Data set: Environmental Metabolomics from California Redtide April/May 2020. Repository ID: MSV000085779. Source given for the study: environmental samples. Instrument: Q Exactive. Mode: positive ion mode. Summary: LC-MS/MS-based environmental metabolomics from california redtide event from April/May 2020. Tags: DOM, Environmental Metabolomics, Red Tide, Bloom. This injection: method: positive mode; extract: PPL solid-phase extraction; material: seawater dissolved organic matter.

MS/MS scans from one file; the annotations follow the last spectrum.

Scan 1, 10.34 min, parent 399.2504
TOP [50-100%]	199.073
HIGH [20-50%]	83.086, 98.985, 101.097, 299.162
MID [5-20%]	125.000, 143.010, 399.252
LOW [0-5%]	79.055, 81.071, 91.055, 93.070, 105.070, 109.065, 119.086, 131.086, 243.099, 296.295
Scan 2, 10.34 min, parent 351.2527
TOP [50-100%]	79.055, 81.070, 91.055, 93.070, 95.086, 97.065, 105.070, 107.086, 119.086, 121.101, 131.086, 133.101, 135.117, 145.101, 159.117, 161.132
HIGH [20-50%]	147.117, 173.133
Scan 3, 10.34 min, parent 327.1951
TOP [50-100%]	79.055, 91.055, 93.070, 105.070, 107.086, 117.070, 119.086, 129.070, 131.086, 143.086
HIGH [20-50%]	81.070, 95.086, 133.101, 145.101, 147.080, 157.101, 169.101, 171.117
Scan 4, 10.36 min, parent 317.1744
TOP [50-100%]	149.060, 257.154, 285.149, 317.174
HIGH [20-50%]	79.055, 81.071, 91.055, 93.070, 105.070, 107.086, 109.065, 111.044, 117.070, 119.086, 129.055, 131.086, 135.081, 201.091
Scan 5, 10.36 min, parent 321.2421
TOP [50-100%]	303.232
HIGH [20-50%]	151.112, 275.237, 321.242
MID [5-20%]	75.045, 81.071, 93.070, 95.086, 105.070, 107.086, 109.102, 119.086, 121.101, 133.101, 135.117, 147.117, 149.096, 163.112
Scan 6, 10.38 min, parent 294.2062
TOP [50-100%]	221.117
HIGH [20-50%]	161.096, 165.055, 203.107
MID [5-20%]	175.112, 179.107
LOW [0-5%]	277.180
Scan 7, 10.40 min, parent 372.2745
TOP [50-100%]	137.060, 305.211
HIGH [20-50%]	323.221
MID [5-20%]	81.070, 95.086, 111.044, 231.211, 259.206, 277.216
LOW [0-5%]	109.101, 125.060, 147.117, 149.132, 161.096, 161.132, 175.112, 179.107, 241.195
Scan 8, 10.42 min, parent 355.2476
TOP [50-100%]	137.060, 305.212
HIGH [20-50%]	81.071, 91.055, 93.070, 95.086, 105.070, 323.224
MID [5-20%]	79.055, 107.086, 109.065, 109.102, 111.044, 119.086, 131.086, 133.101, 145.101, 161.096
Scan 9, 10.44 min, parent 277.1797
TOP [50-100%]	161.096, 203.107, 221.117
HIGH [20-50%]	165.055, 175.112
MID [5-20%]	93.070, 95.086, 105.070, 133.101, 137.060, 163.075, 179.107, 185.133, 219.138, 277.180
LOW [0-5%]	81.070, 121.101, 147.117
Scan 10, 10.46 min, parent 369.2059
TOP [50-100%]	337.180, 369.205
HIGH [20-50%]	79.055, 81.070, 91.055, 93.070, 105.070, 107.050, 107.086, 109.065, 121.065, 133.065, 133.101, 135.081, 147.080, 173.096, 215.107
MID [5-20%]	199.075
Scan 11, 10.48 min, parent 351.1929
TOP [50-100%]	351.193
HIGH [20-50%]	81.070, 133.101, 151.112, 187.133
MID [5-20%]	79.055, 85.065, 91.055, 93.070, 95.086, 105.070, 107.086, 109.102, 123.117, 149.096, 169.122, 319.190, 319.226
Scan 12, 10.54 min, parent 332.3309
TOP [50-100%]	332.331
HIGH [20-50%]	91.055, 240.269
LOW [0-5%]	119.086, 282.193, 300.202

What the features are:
1 (399.2504): C18H39O7P, [M+H]+: Tri(butoxyethyl)phosphate or an isomer (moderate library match). C(CCC)OCCOP(=O)(OCCOCCCC)OCCOCCCC. (Organic acids and derivatives / Organic phosphoric acids and derivatives).
Annotated peaks: 83.086: C6H11+; 98.985: H4O4P+; 101.097: C6H13O+; 125.000: C2H6O4P+; 143.010: C2H8O5P+; 199.073: C6H16O5P+; 243.099: C8H20O6P+; 299.162: C12H28O6P+; 399.252: precursor
2 (351.2527): Likely formula C21H34O4 ([M+H]+, ion C21H35O4+).
Annotated peaks: 79.055: C6H7+; 81.070: C6H9+; 91.055: C7H7+; 93.070: C7H9+; 95.086: C7H11+; 97.065: C6H9O+; 105.070: C8H9+; 107.086: C8H11+; 119.086: C9H11+; 121.101: C9H13+; 131.086: C10H11+; 133.101: C10H13+; 135.117: C10H15+; 145.101: C11H13+; 147.117: C11H15+; 159.117: C12H15+; 161.132: C12H17+; 173.133: C13H17+
3 (327.1951): The ion is C21H27O3+.
Annotated peaks: 79.055: C6H7+; 81.070: C6H9+; 91.055: C7H7+; 93.070: C7H9+; 95.086: C7H11+; 105.070: C8H9+; 107.086: C8H11+; 117.070: C9H9+; 119.086: C9H11+; 129.070: C10H9+; 131.086: C10H11+; 133.101: C10H13+; 143.086: C11H11+; 145.101: C11H13+; 147.080: C10H11O+; 157.101: C12H13+; 169.101: C13H13+; 171.117: C13H15+
4 (317.1744): The ion is C19H25O4+.
Annotated peaks: 79.055: C6H7+; 81.071: C6H9+; 91.055: C7H7+; 93.070: C7H9+; 105.070: C8H9+; 107.086: C8H11+; 109.065: C7H9O+; 111.044: C6H7O2+; 117.070: C9H9+; 119.086: C9H11+; 129.055: C6H9O3+; 131.086: C10H11+; 135.081: C9H11O+; 149.060: C9H9O2+; 201.091: C13H13O2+; 257.154: C17H21O2+ (loss of C2H4O2); 285.149: C18H21O3+ (loss of CH4O); 317.174: precursor
5 (321.2421): Likely formula C20H32O3 ([M+H]+, ion C20H33O3+).
Annotated peaks: 75.045: C3H7O2+; 81.071: C6H9+; 93.070: C7H9+; 95.086: C7H11+; 105.070: C8H9+; 107.086: C8H11+; 109.102: C8H13+; 119.086: C9H11+; 121.101: C9H13+; 133.101: C10H13+; 135.117: C10H15+; 147.117: C11H15+; 149.096: C10H13O+; 151.112: C10H15O+; 163.112: C11H15O+; 275.237: C19H31O+ (loss of CH2O2); 303.232: C20H31O2+ (loss of H2O); 321.242: precursor
Structure candidates for C20H32O3 [M+H]+, most likely first: 12,15-Epoxy-13,14-dimethyloctadeca-12,14,16-trienoic acid, CC=Cc1oc(CCCCCCCCCCC(=O)O)c(C)c1C (0.35); 6-Oxocativic acid, CC1=CC(=O)C2C(C)(C)CCCC2(C)C1CCC(C)CC(=O)O (0.06); none of these (0.59)
6 (294.2062): The ion is C17H28NO3+. Likely class: Benzene and substituted derivatives.
Annotated peaks: 161.096: C11H13O+; 165.055: C9H9O3+; 175.112: C12H15O+; 179.107: C11H15O2+; 221.117: C13H17O3+ (loss of C4H11N)
7 (372.2745): The ion is C20H38NO5+.
Annotated peaks: 81.070: C6H9+; 95.086: C7H11+; 109.101: C8H13+; 111.044: C6H7O2+; 125.060: C7H9O2+; 137.060: C8H9O2+; 147.117: C11H15+; 161.096: C11H13O+; 161.132: C12H17+; 175.112: C12H15O+; 231.211: C17H27+; 241.195: C18H25+; 259.206: C18H27O+; 277.216: C18H29O2+ (loss of C2H9NO3); 305.211: C19H29O3+ (loss of CH9NO2); 323.221: C19H31O4+ (loss of CH7NO)
8 (355.2476): Likely formula C20H34O5 ([M+H]+, ion C20H35O5+).
Annotated peaks: 79.055: C6H7+; 81.071: C6H9+; 91.055: C7H7+; 93.070: C7H9+; 95.086: C7H11+; 105.070: C8H9+; 107.086: C8H11+; 109.065: C7H9O+; 109.102: C8H13+; 111.044: C6H7O2+; 119.086: C9H11+; 131.086: C10H11+; 133.101: C10H13+; 137.060: C8H9O2+; 145.101: C11H13+; 161.096: C11H13O+; 305.212: C19H29O3+ (loss of CH6O2)
9 (277.1797): The ion is C17H25O3+.
Annotated peaks: 81.070: C6H9+; 93.070: C7H9+; 95.086: C7H11+; 105.070: C8H9+; 121.101: C9H13+; 133.101: C10H13+; 137.060: C8H9O2+; 147.117: C11H15+; 161.096: C11H13O+; 163.075: C10H11O2+; 165.055: C9H9O3+; 175.112: C12H15O+; 179.107: C11H15O2+ (loss of C6H10O); 185.133: C14H17+ (loss of C3H8O3); 203.107: C13H15O2+ (loss of C4H10O); 219.138: C14H19O2+ (loss of C3H6O); 221.117: C13H17O3+ (loss of C4H8); 277.180: precursor
10 (369.2059): The ion is C23H29O4+.
Annotated peaks: 79.055: C6H7+; 81.070: C6H9+; 91.055: C7H7+; 93.070: C7H9+; 105.070: C8H9+; 107.050: C7H7O+; 107.086: C8H11+; 109.065: C7H9O+; 121.065: C8H9O+; 133.065: C9H9O+; 133.101: C10H13+; 135.081: C9H11O+; 147.080: C10H11O+; 173.096: C12H13O+; 199.075: C13H11O2+; 215.107: C14H15O2+; 337.180: C22H25O3+ (loss of CH4O); 369.205: precursor
11 (351.1929): The ion is C21H28NaO3+. This ion alone may not settle the call.
Annotated peaks: 79.055: C6H7+; 81.070: C6H9+; 85.065: C5H9O+; 91.055: C7H7+; 93.070: C7H9+; 95.086: C7H11+; 105.070: C8H9+; 107.086: C8H11+; 109.102: C8H13+; 123.117: C9H15+; 133.101: C10H13+; 149.096: C10H13O+; 151.112: C10H15O+; 169.122: C10H17O2+; 187.133: C10H19O3+; 351.193: precursor
12 (332.3309): The ion is C23H42N+. Likely class: Benzene and substituted derivatives.
Annotated peaks: 91.055: C7H7+; 119.086: C9H11+; 240.269: C16H34N+ (loss of C7H8); 332.331: precursor
